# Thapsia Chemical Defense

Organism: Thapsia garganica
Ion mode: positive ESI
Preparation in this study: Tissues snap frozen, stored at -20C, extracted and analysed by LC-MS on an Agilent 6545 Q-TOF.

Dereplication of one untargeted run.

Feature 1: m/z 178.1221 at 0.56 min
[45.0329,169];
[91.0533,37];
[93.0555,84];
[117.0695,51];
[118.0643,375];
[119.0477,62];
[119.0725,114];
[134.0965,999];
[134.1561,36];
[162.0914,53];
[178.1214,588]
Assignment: C11H16NO+; most likely C11H15NO as [M+H]+. No structure assigned.
Assigned peaks: 45.0329 = C2H5O+; 117.0695 = C9H9+ loss of C2H7NO; 118.0643 = C8H8N+ loss of C3H8O; 119.0477 = C8H7O+ loss of C3H9N; 119.0725 = C8H9N+•; 134.0965 = C9H12N+ loss of C2H4O; 162.0914 = C10H12NO+ loss of CH4; 178.1214 = precursor

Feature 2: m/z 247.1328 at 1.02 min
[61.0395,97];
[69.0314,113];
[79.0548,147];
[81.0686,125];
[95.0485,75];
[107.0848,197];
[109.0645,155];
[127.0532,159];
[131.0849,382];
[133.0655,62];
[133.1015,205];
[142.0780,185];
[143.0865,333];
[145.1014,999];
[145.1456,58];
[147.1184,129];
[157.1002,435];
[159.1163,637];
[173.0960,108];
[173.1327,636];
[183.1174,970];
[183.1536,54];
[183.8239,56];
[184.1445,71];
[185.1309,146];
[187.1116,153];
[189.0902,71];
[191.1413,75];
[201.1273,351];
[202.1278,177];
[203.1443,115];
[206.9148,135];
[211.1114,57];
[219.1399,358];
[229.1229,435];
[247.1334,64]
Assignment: Composition C15H19O3+; not identified further.
Assigned peaks: 79.0548 = C6H7+; 81.0686 = C6H9+; 95.0485 = C6H7O+; 107.0848 = C8H11+; 109.0645 = C7H9O+; 127.0532 = C10H7+; 131.0849 = C10H11+; 133.0655 = C9H9O+; 133.1015 = C10H13+; 142.0780 = C11H10+•; 145.1014 = C11H13+; 157.1002 = C12H13+ loss of C3H6O3; 159.1163 = C12H15+ loss of C3H4O3; 173.0960 = C12H13O+ loss of C3H6O2; 173.1327 = C13H17+ loss of C2H2O3; 183.1174 = C14H15+ loss of CH2O2 + H2O; 185.1309 = C14H17+ loss of CH2O3; 187.1116 = C13H15O+ loss of C2H4O2; 189.0902 = C12H13O2+ loss of C3H6O; 191.1413 = C13H19O+ loss of C2O2; 201.1273 = C14H17O+ loss of CH2O2; 211.1114 = C15H15O+ loss of 2 H2O; 229.1229 = C15H17O2+ loss of H2O; 247.1334 = precursor

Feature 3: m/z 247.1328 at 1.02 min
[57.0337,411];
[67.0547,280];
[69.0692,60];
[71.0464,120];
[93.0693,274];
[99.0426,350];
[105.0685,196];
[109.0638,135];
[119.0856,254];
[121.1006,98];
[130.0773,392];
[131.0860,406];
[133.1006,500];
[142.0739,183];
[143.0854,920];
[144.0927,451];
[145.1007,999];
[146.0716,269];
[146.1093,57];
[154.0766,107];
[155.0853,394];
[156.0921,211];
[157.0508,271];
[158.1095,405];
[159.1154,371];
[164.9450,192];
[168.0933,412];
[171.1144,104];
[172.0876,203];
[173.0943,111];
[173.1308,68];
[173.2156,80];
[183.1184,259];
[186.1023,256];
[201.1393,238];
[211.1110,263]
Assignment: C15H19O3+; most likely C15H18O3 as [M+H]+. No structure assigned.
Assigned peaks: 57.0337 = C3H5O+; 67.0547 = C5H7+; 69.0692 = C5H9+; 93.0693 = C7H9+; 99.0426 = C5H7O2+; 105.0685 = C8H9+; 109.0638 = C7H9O+; 119.0856 = C9H11+; 121.1006 = C9H13+; 130.0773 = C10H10+•; 131.0860 = C10H11+; 133.1006 = C10H13+; 143.0854 = C11H11+; 144.0927 = C11H12+•; 145.1007 = C11H13+; 146.0716 = C10H10O+•; 154.0766 = C12H10+•; 155.0853 = C12H11+ loss of C3H8O3; 156.0921 = C12H12+•; 158.1095 = C12H14+•; 159.1154 = C12H15+ loss of C3H4O3; 168.0933 = C13H12+•; 172.0876 = C12H12O+•; 173.0943 = C12H13O+ loss of C3H6O2; 173.1308 = C13H17+ loss of C2H2O3; 186.1023 = C13H14O+•; 211.1110 = C15H15O+ loss of 2 H2O
Ranked candidates for C15H18O3 [M+H]+: Leucodin, CC1=CC(=O)C2=C(C)CCC3C(C)C(=O)OC3C12: 0.06; CC1=CC(C)=C2C1C(=O)CCC1C(C)C(=O)OC21: 0.04; CC1=CC(=O)C2C(C)C(=O)OC2C2C(C)=CCC12: 0.03; other: 0.87

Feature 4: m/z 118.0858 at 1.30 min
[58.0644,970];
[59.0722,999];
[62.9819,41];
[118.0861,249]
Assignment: Composition C5H12NO2+; not identified further. Class: Carboxylic acids and derivatives.
Assigned peaks: 58.0644 = C3H8N+ loss of C2H4O2; 118.0861 = precursor

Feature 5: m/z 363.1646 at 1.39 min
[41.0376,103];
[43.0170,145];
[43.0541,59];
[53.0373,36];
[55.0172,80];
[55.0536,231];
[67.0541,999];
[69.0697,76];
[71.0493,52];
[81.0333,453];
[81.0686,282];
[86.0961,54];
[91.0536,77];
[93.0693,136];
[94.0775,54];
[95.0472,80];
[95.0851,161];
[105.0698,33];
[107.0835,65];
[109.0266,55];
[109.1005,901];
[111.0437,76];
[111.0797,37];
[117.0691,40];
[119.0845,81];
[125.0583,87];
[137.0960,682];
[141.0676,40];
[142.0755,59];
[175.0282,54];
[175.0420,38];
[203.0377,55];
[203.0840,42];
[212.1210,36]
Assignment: C16H27O9+; most likely C16H26O9 as [M+H]+. No structure assigned.
Assigned peaks: 41.0376 = C3H5+; 43.0170 = C2H3O+; 43.0541 = C3H7+; 55.0172 = C3H3O+; 55.0536 = C4H7+; 67.0541 = C5H7+; 69.0697 = C5H9+; 71.0493 = C4H7O+; 81.0333 = C5H5O+; 81.0686 = C6H9+; 91.0536 = C7H7+; 93.0693 = C7H9+; 95.0851 = C7H11+; 109.1005 = C8H13+; 111.0437 = C6H7O2+; 119.0845 = C9H11+; 125.0583 = C7H9O2+; 137.0960 = C9H13O+; 203.0377 = C4H11O9+
